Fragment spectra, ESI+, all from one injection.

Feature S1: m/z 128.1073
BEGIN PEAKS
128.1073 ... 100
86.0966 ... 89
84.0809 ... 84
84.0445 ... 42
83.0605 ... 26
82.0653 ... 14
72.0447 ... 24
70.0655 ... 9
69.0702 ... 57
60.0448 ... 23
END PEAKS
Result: The ion is C7H14NO+. It comes off at 19 s.
Annotated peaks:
- 128.1073: precursor
- 86.0966: C5H12N+
- 84.0809: C5H10N+
- 84.0445: C4H6NO+
- 82.0653: C5H8N+
- 72.0447: C3H6NO+
- 70.0655: C4H8N+
- 69.0702: C5H9+
- 60.0448: C2H6NO+

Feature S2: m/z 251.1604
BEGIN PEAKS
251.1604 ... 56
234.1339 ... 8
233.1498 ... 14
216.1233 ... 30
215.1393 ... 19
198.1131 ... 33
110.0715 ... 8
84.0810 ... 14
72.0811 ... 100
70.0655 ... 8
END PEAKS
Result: Likely formula C10H22N2O5 ([M+H]+, ion C10H23N2O5+). It comes off at 14 s.
Annotated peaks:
- 251.1604: precursor
- 234.1339: C10H20NO5+
- 233.1498: C10H21N2O4+
- 216.1233: C10H18NO4+
- 215.1393: C10H19N2O3+
- 198.1131: C10H16NO3+
- 84.0810: C5H10N+
- 72.0811: C4H10N+
- 70.0655: C4H8N+

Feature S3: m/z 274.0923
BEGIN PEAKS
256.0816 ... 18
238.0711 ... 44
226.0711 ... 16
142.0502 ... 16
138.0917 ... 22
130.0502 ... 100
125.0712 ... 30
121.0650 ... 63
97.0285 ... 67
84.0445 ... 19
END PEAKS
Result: The ion is C11H16NO7+. It comes off at 21 s.
Annotated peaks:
- 256.0816: C11H14NO6+
- 238.0711: C11H12NO5+
- 226.0711: C10H12NO5+
- 142.0502: C6H8NO3+
- 138.0917: C8H12NO+
- 130.0502: C5H8NO3+
- 121.0650: C8H9O+
- 97.0285: C5H5O2+
- 84.0445: C4H6NO+

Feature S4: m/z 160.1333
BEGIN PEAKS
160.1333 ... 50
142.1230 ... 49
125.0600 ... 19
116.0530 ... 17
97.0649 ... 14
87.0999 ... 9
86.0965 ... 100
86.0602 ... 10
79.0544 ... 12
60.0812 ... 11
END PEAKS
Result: The ion is C8H18NO2+. It comes off at 19 s.
Annotated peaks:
- 160.1333: precursor
- 142.1230: C8H16NO+
- 97.0649: C6H9O+
- 86.0965: C5H12N+
- 86.0602: C4H8NO+
- 79.0544: C6H7+
- 60.0812: C3H10N+

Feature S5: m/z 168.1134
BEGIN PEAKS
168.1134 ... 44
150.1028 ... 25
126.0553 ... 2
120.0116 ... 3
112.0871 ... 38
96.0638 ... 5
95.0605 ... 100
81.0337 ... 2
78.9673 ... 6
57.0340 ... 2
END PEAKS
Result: C8H13N3O, [M+H]+, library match (level 2). SMILES CCC(=O)NCCc1c[nH]cn1. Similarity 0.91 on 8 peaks. It comes off at 20 s.
Annotated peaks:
- 168.1134: precursor
- 150.1028: C8H12N3+
- 112.0871: C5H10N3+ from *NCCc1c[nH]cn1
- 95.0605: C5H7N2+ from *CCc1c[nH]cn1
- 57.0340: C3H5O+

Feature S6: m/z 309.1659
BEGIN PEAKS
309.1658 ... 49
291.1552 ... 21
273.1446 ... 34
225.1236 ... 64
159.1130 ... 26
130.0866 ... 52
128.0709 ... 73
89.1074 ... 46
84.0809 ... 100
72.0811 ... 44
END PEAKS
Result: Tentative: fructosyl-lysine (C12H24N2O7, [M+H]+), NC(CCCCNCC(=O)C(O)C(O)C(O)CO)C(=O)O, or a close isomer. It comes off at 14 s.
Annotated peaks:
- 309.1658: precursor
- 291.1552: C12H23N2O6+
- 273.1446: C12H21N2O5+
- 225.1236: C11H17N2O3+
- 159.1130: C7H15N2O2+
- 130.0866: C6H12NO2+
- 128.0709: C6H10NO2+
- 84.0809: C5H10N+

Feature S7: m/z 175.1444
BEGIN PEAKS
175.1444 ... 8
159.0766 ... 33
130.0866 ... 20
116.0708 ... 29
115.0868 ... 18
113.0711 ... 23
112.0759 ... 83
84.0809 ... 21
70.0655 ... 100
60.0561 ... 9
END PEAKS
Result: The ion is C8H19N2O2+. It comes off at 15 s.
Annotated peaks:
- 175.1444: precursor
- 130.0866: C6H12NO2+
- 116.0708: C5H10NO2+
- 115.0868: C5H11N2O+
- 113.0711: C5H9N2O+
- 112.0759: C6H10NO+
- 84.0809: C5H10N+
- 70.0655: C4H8N+

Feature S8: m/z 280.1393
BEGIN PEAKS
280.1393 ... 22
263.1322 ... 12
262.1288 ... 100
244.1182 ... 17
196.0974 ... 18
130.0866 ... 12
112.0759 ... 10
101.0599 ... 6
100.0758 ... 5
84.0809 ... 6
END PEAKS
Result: Level 3: related to the [M+H]+ ion of a known compound, CC(CO)NC(C=O)C(O)C(O)C(O)CO, with +C2H2O (+42.0106 Da). Likely C11H21NO7, observed as [M+H]+. The link is tentative. It comes off at 17 s.
Annotated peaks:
- 280.1393: precursor
- 262.1288: C11H20NO6+
- 244.1182: C11H18NO5+
- 196.0974: C10H14NO3+
- 130.0866: C6H12NO2+
- 112.0759: C6H10NO+
- 100.0758: C5H10NO+
- 84.0809: C5H10N+

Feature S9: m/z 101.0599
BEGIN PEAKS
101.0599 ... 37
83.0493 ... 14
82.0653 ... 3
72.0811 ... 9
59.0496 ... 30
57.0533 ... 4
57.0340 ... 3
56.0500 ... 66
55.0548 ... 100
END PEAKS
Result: The ion is C5H9O2+. Possibly formed in the source. It comes off at 17 s.
Annotated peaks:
- 101.0599: precursor
- 83.0493: C5H7O+
- 59.0496: C3H7O+
- 55.0548: C4H7+

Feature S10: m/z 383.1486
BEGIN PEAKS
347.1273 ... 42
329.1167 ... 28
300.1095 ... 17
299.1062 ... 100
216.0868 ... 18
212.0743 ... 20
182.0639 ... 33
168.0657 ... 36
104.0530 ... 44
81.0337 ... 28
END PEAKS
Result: Likely formula C14H26N2O8S ([M+H]+, ion C14H27N2O8S+). It comes off at 21 s.
Ranked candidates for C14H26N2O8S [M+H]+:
- CSCCC(NCC(=O)C(O)C(O)C(O)CO)C(=O)NC(C)C(=O)O (in silico): 0.09
- CSCCC(NC(=O)C(C)NCC(=O)C(O)C(O)C(O)CO)C(=O)O (in silico): 0.03
- none of these: 0.88
Annotated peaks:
- 347.1273: C14H23N2O6S+
- 329.1167: C14H21N2O5S+
- 299.1062: C13H19N2O4S+
- 216.0868: C9H14NO5+
- 182.0639: C9H12NOS+
- 168.0657: C8H10NO3+
- 104.0530: C4H10NS+
- 81.0337: C5H5O+

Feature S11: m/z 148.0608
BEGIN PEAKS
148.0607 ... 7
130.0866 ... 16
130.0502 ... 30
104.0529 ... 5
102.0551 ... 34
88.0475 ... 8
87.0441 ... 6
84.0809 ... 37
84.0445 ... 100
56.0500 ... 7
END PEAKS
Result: The ion is C5H10NO4+. Class: Carboxylic acids and derivatives. It comes off at 17 s.
Annotated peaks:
- 148.0607: precursor
- 130.0502: C5H8NO3+
- 102.0551: C4H8NO2+
- 87.0441: C4H7O2+
- 84.0445: C4H6NO+
- 56.0500: C3H6N+

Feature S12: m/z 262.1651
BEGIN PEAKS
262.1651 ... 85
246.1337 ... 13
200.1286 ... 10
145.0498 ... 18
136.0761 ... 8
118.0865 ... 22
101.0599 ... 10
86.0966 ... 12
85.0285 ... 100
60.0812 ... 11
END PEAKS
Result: acylcarnitine; CAR 5:0;O; C12H23NO5; [M+H]+. It comes off at 25 s.
Annotated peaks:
- 262.1651: precursor
- 246.1337: C11H20NO5+
- 200.1286: C10H18NO3+
- 145.0498: C6H9O4+
- 136.0761: C8H10NO+
- 118.0865: C5H12NO2+
- 101.0599: C5H9O2+
- 86.0966: C5H12N+
- 85.0285: C4H5O2+
- 60.0812: C3H10N+

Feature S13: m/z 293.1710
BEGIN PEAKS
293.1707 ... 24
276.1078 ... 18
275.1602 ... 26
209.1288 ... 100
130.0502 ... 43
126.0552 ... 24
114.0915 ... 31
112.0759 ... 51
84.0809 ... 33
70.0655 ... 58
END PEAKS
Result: Likely formula C12H24N2O6 ([M+H]+, ion C12H25N2O6+). It comes off at 19 s.
Ranked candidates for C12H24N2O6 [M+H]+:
- CC(=O)NCCCCNCC(=O)C(O)C(O)C(O)CO (in silico): 0.16
- none of these: 0.84
Annotated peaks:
- 293.1707: precursor
- 275.1602: C12H23N2O5+
- 209.1288: C11H17N2O2+
- 130.0502: C5H8NO3+
- 126.0552: C6H8NO2+
- 114.0915: C6H12NO+
- 112.0759: C6H10NO+
- 84.0809: C5H10N+
- 70.0655: C4H8N+

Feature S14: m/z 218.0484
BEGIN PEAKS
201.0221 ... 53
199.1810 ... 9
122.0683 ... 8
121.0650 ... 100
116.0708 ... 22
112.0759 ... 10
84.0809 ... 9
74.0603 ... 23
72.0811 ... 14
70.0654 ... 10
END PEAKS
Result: The ion is C8H12NO4S+. Class: Organic sulfuric acids and derivatives. It comes off at 24 s.
Annotated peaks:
- 201.0221: C8H9O4S+
- 121.0650: C8H9O+
- 116.0708: C5H10NO2+
- 112.0759: C6H10NO+
- 84.0809: C5H10N+
- 74.0603: C3H8NO+
- 72.0811: C4H10N+
- 70.0654: C4H8N+

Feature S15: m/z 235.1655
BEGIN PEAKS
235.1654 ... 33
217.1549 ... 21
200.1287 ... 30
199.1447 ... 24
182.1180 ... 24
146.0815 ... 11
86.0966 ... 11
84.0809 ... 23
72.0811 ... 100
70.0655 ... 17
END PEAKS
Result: Likely formula C10H22N2O4 ([M+H]+, ion C10H23N2O4+). It comes off at 13 s.
Ranked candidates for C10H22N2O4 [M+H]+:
- CC(O)C(O)C(O)C(=O)CNCCCCN (in silico): 0.06
- CC1OC(O)C(NCCCCN)C(O)C1O (in silico): 0.06
- CC1OC(NCCCCN)C(O)C(O)C1O (in silico): 0.03
- none of these: 0.85
Annotated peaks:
- 235.1654: precursor
- 217.1549: C10H21N2O3+
- 200.1287: C10H18NO3+
- 199.1447: C10H19N2O2+
- 182.1180: C10H16NO2+
- 146.0815: C6H12NO3+
- 86.0966: C5H12N+
- 84.0809: C5H10N+
- 72.0811: C4H10N+
- 70.0655: C4H8N+

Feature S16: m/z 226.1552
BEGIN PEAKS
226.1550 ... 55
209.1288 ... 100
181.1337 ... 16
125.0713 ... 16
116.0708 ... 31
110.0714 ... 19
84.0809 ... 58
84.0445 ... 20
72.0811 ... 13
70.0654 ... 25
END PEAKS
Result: Likely formula C11H19N3O2 ([M+H]+, ion C11H20N3O2+). It comes off at 22 s.
Ranked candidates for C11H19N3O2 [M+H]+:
- NCCCCC1NC(=O)C2CCCN2C1=O: 0.11
- 1-[(2R)-piperidine-2-carbonyl]pyrrolidine-2-carboxamide, NC(=O)C1CCCN1C(=O)C1CCCCN1: 0.05
- none of these: 0.84
Annotated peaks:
- 226.1550: precursor
- 209.1288: C11H17N2O2+
- 181.1337: C10H17N2O+
- 125.0713: C6H9N2O+
- 116.0708: C5H10NO2+
- 110.0714: C5H8N3+
- 84.0809: C5H10N+
- 84.0445: C4H6NO+
- 72.0811: C4H10N+
- 70.0654: C4H8N+

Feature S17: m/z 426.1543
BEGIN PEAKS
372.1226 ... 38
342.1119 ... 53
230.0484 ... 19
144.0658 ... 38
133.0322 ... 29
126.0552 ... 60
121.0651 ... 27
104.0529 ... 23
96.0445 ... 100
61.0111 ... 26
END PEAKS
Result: Likely formula C15H27N3O9S ([M+H]+, ion C15H28N3O9S+). It comes off at 23 s.
Annotated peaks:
- 372.1226: C15H22N3O6S+
- 342.1119: C14H20N3O5S+
- 230.0484: C9H12NO4S+
- 144.0658: C6H10NO3+
- 133.0322: C5H9O2S+
- 126.0552: C6H8NO2+
- 121.0651: C8H9O+
- 104.0529: C4H10NS+
- 96.0445: C5H6NO+
- 61.0111: C2H5S+

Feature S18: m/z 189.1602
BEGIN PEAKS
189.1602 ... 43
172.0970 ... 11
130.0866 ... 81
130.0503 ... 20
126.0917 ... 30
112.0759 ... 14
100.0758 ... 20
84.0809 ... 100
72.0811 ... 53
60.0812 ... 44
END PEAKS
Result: The ion is C9H21N2O2+. It comes off at 15 s.
Annotated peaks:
- 189.1602: precursor
- 130.0866: C6H12NO2+
- 126.0917: C7H12NO+
- 112.0759: C6H10NO+
- 100.0758: C5H10NO+
- 84.0809: C5H10N+
- 72.0811: C4H10N+
- 60.0812: C3H10N+

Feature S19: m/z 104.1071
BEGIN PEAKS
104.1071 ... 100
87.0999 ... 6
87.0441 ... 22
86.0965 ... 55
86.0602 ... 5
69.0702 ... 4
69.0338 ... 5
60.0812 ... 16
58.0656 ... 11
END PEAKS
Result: The ion is C5H14NO+. It comes off at 15 s.
Annotated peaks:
- 104.1071: precursor
- 86.0965: C5H12N+
- 69.0702: C5H9+
- 60.0812: C3H10N+
- 58.0656: C3H8N+

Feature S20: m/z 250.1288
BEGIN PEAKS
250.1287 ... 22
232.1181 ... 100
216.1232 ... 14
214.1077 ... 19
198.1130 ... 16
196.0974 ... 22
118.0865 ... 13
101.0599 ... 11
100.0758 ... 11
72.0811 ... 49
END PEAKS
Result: Likely formula C10H19NO6 ([M+H]+, ion C10H20NO6+). It comes off at 18 s.
Ranked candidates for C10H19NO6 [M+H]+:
- CC(C)C(NCC1(O)OCC(O)C1O)C(=O)O (in silico): 0.12
- CC(C)C(NCC(=O)C(O)C(O)CO)C(=O)O: 0.08
- none of these: 0.80
Annotated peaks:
- 250.1287: precursor
- 232.1181: C10H18NO5+
- 214.1077: C10H16NO4+
- 196.0974: C10H14NO3+
- 118.0865: C5H12NO2+
- 101.0599: C5H9O2+
- 100.0758: C5H10NO+
- 72.0811: C4H10N+

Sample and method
Species: Homo sapiens
Instrument: Q Exactive
Preparation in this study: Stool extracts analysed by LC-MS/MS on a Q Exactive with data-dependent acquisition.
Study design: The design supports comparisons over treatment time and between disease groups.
Material: feces
Clinical group: inflammatory bowel disease
Time: week 0
Project: Untargeted Metabolomics Samples UCSD
